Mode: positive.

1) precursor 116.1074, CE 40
strong (>30%): 70.0654 [C4H8N+ loss of C2H6O] 74.9277 74.9376 98.0966 [C6H12N+ loss of H2O] 116.1072 [C6H14NO+ (precursor)]
medium (5-30%): 72.0811 [C4H10N+ loss of C2H4O] 92.9479
Composition C6H14NO+; not identified further. Confidence 1.00. Observed at 364 s.

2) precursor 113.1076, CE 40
strong (>30%): 70.0654 [C4H8N+ loss of C2H5N] 96.0811 [C6H10N+ loss of NH3] 113.1076 [C6H13N2+ (precursor)]
medium (5-30%): 69.0703 [C5H9+ loss of CH4N2] 79.0541 96.0273
weak (<5%): 111.1411
Composition C6H13N2+; not identified further. Confidence 1.00. Observed at 364 s.

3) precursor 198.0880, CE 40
strong (>30%): 110.0716 [C5H8N3+ histidine immonium] 152.0824 [C7H10N3O+ loss of CH2O2] 156.0773 [C6H10N3O2+ loss of C2H2O]
medium (5-30%): 95.0606 [C5H7N2+ loss of C3H5NO3] 115.9546 180.0776 [C8H10N3O2+ loss of H2O] 198.0885 [C8H12N3O3+ (precursor)]
weak (<5%): 74.9278 83.0606 86.0604 93.0451 109.1014 128.0710 133.9652 152.1048 180.1028
Putatively N-Acetylhistidine (C8H11N3O3, [M+H]+): CC(=O)NC(Cc1cnc[nH]1)C(=O)O Isomers are not excluded. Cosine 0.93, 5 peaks. Observed at 368 s.

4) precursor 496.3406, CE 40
strong (>30%): 86.0966 [C5H12N+] 104.1072 [C5H14NO+] 125.0002 [C2H6O4P+] 184.0738 [C5H15NO4P+]
medium (5-30%): 60.0812 [C3H10N+] 304.2104 386.9622 496.3407 [C24H51NO7P+ (precursor)]
weak (<5%): 75.0188 99.9771 279.2520 429.8777
Lipid: LPC 16:0 (C24H50NO7P, [M+H]+). The spectrum gives chain length, not branching or attachment site. Observed at 373 s.

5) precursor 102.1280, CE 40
strong (>30%): 102.1281 [C6H16N+ (precursor)]
medium (5-30%): 58.0655 [C3H8N+ loss of C3H8] 59.0607 60.0811 [C3H10N+ loss of C3H6] 74.0603 74.0966 [C4H12N+ loss of C2H4]
weak (<5%): 53.0614 56.0498 72.0811 [C4H10N+ loss of C2H6]
Composition C6H16N+; not identified further. Class: Organonitrogen compounds. Confidence 1.00. Observed at 374 s.

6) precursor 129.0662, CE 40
strong (>30%): 83.0608 [C4H7N2+ loss of CH2O2] 84.0447 [C4H6NO+ loss of CH3NO] 84.0811 111.0814 129.0659 [C5H9N2O2+ (precursor)]
medium (5-30%): 58.0654 [C3H8N+ loss of C2HNO2] 69.0337 [C4H5O+ loss of CH4N2O] 86.0601 [C4H8NO+ loss of HNCO] 100.0934 111.0556 [C5H7N2O+ loss of H2O]
Composition C5H9N2O2+; not identified further. Confidence 1.00. Observed at 370 s.
Candidates for C5H10N2O3 [M+H-H2O]+, with the chance of each: Glutamine, NC(=O)CCC(N)C(=O)O (30%); not listed (70%)

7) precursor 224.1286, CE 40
strong (>30%): 93.0701 [C7H9+ loss of C5H9NO3] 165.0550 [C9H9O3+ loss of C3H9N] 224.1286 [C12H18NO3+ (precursor)]
medium (5-30%): 58.0655 [C3H8N+ loss of C9H10O3] 79.0545 [C6H7+ loss of C6H11NO3] 91.0545 [C7H7+ loss of C5H11NO3] 119.0495 [C8H7O+ loss of C4H11NO2] 121.0651 [C8H9O+ loss of C4H9NO2]
weak (<5%): 53.0389 56.0303 56.0330 57.0058 60.0809 [C3H10N+ loss of C9H8O3] 70.9288 77.0387 [C6H5+ loss of C6H13NO3] 79.9307 95.0492 [C6H7O+ loss of C6H11NO2] 103.0542 [C8H7+ loss of C4H11NO3] 105.0451 149.0237 150.0275 203.9437
Composition C12H18NO3+; not identified further. Confidence 1.00. Observed at 374 s.
Candidates for C12H18NO3 [M]+, with the chance of each: tyrosine betaine, C[N+](C)(C)C(Cc1ccc(O)cc1)C(=O)O (10%); C[N+](C)(C)CC(OC(=O)O)c1ccccc1 (in silico) (5%); not listed (85%)

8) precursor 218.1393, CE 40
strong (>30%): 85.0287 [C4H5O2+ loss of C6H15NO2] 218.1393 [C10H20NO4+ (precursor)]
medium (5-30%): 60.0812 [C3H10N+ loss of C7H10O4] 70.0655 [C4H8N+ loss of C6H12O4] 99.0447 [C5H7O2+ loss of C5H13NO2] 111.0444 [C6H7O2+ loss of C4H13NO2] 112.0479 113.0713 114.0554 [C5H8NO2+ loss of C5H12O2] 115.0869 117.0549 [C5H9O3+ loss of C5H11NO] 156.0742 159.0641 159.0786 174.0843 201.0878
weak (<5%): 55.0548 57.0341 83.0494 [C5H7O+ loss of C5H13NO3] 144.1024 155.0702 166.7986
Composition C10H20NO4+; not identified further. Confidence 1.00. Observed at 368 s.

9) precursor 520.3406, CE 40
strong (>30%): 86.0967 [C5H12N+] 104.1074 [C5H14NO+] 125.0005 [C2H6O4P+] 184.0739 [C5H15NO4P+]
medium (5-30%): 60.0812 [C3H10N+] 71.0733 379.0406 520.3408 [C26H51NO7P+ (precursor)]
weak (<5%): 81.0700 [C6H9+] 98.9846 [H4O4P+]
Fragments are those of a lysophosphatidylcholine. Mass fits LPC 18:2, C26H50NO7P, as [M+H]+. Double-bond position and branching are not determined. Observed at 374 s.

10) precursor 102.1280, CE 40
strong (>30%): 102.1280 [C6H16N+ (precursor)]
medium (5-30%): 58.0654 [C3H8N+ loss of C3H8] 59.0607 60.0811 [C3H10N+ loss of C3H6] 74.0603 74.0967 [C4H12N+ loss of C2H4] 84.0446
weak (<5%): 56.0497 78.0811
Composition C6H16N+; not identified further. Confidence 1.00. Observed at 363 s.

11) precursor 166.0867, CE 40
strong (>30%): 120.0812 [C8H10N+ loss of CH2O2]
medium (5-30%): 103.0546 [C8H7+ loss of CH5NO2]
weak (<5%): 73.0650 93.0702 107.0495 131.0494 149.0603 166.0871 [C9H12NO2+ (precursor)]
Composition C9H12NO2+; not identified further. Confidence 1.00. Observed at 372 s.

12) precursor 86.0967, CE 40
strong (>30%): 86.0967 [C5H12N+ (precursor)]
medium (5-30%): 69.0702 [C5H9+ loss of NH3]
weak (<5%): 58.0657 [C3H8N+ loss of C2H4]
Composition C5H12N+; not identified further. May be an in-source fragment. Confidence 1.00. Observed at 364 s.

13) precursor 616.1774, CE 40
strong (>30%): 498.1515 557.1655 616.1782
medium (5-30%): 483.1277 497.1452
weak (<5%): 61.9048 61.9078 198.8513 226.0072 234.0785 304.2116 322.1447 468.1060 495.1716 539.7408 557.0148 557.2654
Unknown. Observed at 370 s.

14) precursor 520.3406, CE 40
strong (>30%): 86.0967 [C5H12N+] 104.1073 [C5H14NO+] 184.0739 [C5H15NO4P+] 520.3410 [C26H51NO7P+ (precursor)]
medium (5-30%): 60.0812 [C3H10N+] 125.0001 [C2H6O4P+] 304.2222 502.3266
weak (<5%): 61.9814 71.0735 161.0132 352.3044
Fragments are those of a lysophosphatidylcholine. Mass fits LPC 18:2, C26H50NO7P, as [M+H]+. Observed at 363 s.

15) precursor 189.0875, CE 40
strong (>30%): 84.0447 [C4H6NO+ loss of C3H7NO3] 130.0503 [C5H8NO3+ loss of C2H5NO]
medium (5-30%): 172.0608 [C7H10NO4+ loss of NH3]
weak (<5%): 83.0607 [C4H7N2+ loss of C3H6O4] 98.0603 101.0711 [C4H9N2O+ loss of C3H4O3] 102.0551 [C4H8NO2+ loss of C3H5NO2] 116.0709 129.0659 [C5H9N2O2+ loss of C2H4O2] 143.0818 [C6H11N2O2+ loss of CH2O2] 147.0771 [C5H11N2O3+ loss of C2H2O] 149.0243 171.0773 [C7H11N2O3+ loss of H2O] 189.0894 [C7H13N2O4+ (precursor)]
[M+H]+, C7H12N2O4, CC(=O)NC(CCC(N)=O)C(=O)O, Aceglutamide [level 2]. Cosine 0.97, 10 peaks. Observed at 372 s.

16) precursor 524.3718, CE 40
strong (>30%): 86.0966 [C5H12N+] 104.1072 [C5H14NO+] 184.0739 [C5H15NO4P+]
medium (5-30%): 60.0812 [C3H10N+] 73.0211 125.0002 [C2H6O4P+] 211.9657 304.2305 524.3704 [C26H55NO7P+ (precursor)]
Level 3: LPC 18:0 | C26H54NO7P | [M+H]+. Observed at 373 s.

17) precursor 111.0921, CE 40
strong (>30%): 111.0919 [C6H11N2+ (precursor)]
medium (5-30%): 70.0403 70.0653 [C4H8N+ loss of C2H3N] 83.0606 [C4H7N2+ loss of C2H4]
weak (<5%): 55.0545 [C4H7+ loss of C2H4N2] 69.0700 [C5H9+ loss of CH2N2] 82.0527 88.0043 95.0243
Composition C6H11N2+; not identified further. Confidence 1.00. Observed at 365 s.

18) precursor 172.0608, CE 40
strong (>30%): 84.0447 [C4H6NO+ loss of C3H4O3] 109.1015 126.1113 130.0503 [C5H8NO3+ loss of C2H2O]
medium (5-30%): 67.0545 [C5H7+ loss of C2H3NO4] 81.0700 [C6H9+ loss of CHNO4] 86.0964 102.0553 [C4H8NO2+ loss of C3H2O2] 125.1076 155.1069
weak (<5%): 55.0546 57.0703 85.0478 95.0856 111.0439 114.0551 [C5H8NO2+ loss of C2H2O2] 127.0948 132.1019 143.0900 144.0654 154.0862 155.0898
Composition C7H10NO4+; not identified further. Confidence 1.00. Observed at 365 s.
Candidates for C7H11NO5 [M+H-H2O]+, with the chance of each: N-acetyl-dl-glutamic acid, CC(=O)NC(CCC(=O)O)C(=O)O (14%); not listed (86%)

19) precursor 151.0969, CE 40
strong (>30%): 89.0600 [C4H9O2+ loss of C2H6O2]
medium (5-30%): 151.0977 [C6H15O4+ (precursor)]
weak (<5%): 79.0644 93.0703 123.0926 133.0866
Composition C6H15O4+; not identified further. Class: Organooxygen compounds. Confidence 1.00. Observed at 367 s.

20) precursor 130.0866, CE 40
strong (>30%): 84.0447 [C4H6NO+ loss of C2H6O] 84.0810 [C5H10N+ loss of CH2O2]
medium (5-30%): 56.0498 [C3H6N+ loss of C3H6O2] 130.0868 [C6H12NO2+ (precursor)]
weak (<5%): 57.0701 [C4H9+ loss of C2H3NO2]
Likely formula C6H11NO2 ([M+H]+, ion C6H12NO2+). Confidence 0.98. Observed at 366 s.
Candidates for C6H11NO2 [M+H]+, with the chance of each: Pipecolic acid, O=C(O)C1CCCCN1 (50%); not listed (50%)

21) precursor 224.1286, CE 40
strong (>30%): 93.0702 [C7H9+ loss of C5H9NO3] 165.0552 [C9H9O3+ loss of C3H9N] 224.1286 [C12H18NO3+ (precursor)]
medium (5-30%): 58.0655 [C3H8N+ loss of C9H10O3] 79.0545 [C6H7+ loss of C6H11NO3] 91.0545 [C7H7+ loss of C5H11NO3] 119.0493 [C8H7O+ loss of C4H11NO2] 121.0650 [C8H9O+ loss of C4H9NO2]
weak (<5%): 53.0389 56.0302 56.0327 60.0811 [C3H10N+ loss of C9H8O3] 68.0572 77.0387 [C6H5+ loss of C6H13NO3] 95.0492 [C6H7O+ loss of C6H11NO2] 103.0543 105.0452 149.0238 150.0271 152.8522 163.9948 178.0584
Composition C12H18NO3+; not identified further. Confidence 1.00. Observed at 363 s.
Candidates for C12H18NO3 [M]+, with the chance of each: tyrosine betaine, C[N+](C)(C)C(Cc1ccc(O)cc1)C(=O)O (10%); C[N+](C)(C)CC(OC(=O)O)c1ccccc1 (in silico) (5%); not listed (85%)

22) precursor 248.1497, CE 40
strong (>30%): 85.0287 [C4H5O2+ loss of C7H17NO3] 248.1500 [C11H22NO5+ (precursor)]
medium (5-30%): 60.0812 [C3H10N+ loss of C8H12O5] 103.0395 [C4H7O3+ loss of C7H15NO2] 189.0762 [C8H13O5+ loss of C3H9N]
weak (<5%): 73.1031 87.0442 144.1021 [C7H14NO2+ loss of C4H8O3] 145.0500 225.0441 244.8131
Lipid CAR 4:0;O (C11H21NO5, [M+H]+), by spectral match. Only the carbons, unsaturation and extra oxygens of the chain are known. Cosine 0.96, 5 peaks. Observed at 368 s.

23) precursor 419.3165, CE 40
strong (>30%): 57.0703 [C4H9+] 71.0858 [C5H11+] 85.1017 [C6H13+] 149.0236 [C8H5O3+]
medium (5-30%): 86.9632 227.1936 304.2331
Composition C26H43O4+; not identified further. Confidence 1.00. Observed at 373 s.

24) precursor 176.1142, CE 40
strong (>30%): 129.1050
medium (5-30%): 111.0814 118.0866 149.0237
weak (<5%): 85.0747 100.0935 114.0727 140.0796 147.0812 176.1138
No confident match or formula. Observed at 372 s.

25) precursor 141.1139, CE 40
strong (>30%): 85.0762 [C4H9N2+ loss of C2H4N2] 112.0873 [C5H10N3+ loss of CH3N] 141.1140 [C6H13N4+ (precursor)]
medium (5-30%): 58.0655 [C3H8N+ loss of C3H5N3] 71.0606 [C3H7N2+ loss of C3H6N2] 95.0604 98.0714 [C4H8N3+ loss of C2H5N] 123.0553 127.8284
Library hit: Methenamine; C6H12N4; [M+H]+; C1N2CN3CN1CN(C2)C3. A positional isomer or stereoisomer could give the same spectrum. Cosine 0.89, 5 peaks. Observed at 370 s.

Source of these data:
Instrument: Thermo Q Exactive HF-X Orbitrap
Sample metadata: method: positive ion data-dependent MS/MS; run type: pooled QC; chromatography: HILIC; SeQuant ZIC- pHILIC (150 x 2.1mm,5um); material: Blood (serum)
Dataset: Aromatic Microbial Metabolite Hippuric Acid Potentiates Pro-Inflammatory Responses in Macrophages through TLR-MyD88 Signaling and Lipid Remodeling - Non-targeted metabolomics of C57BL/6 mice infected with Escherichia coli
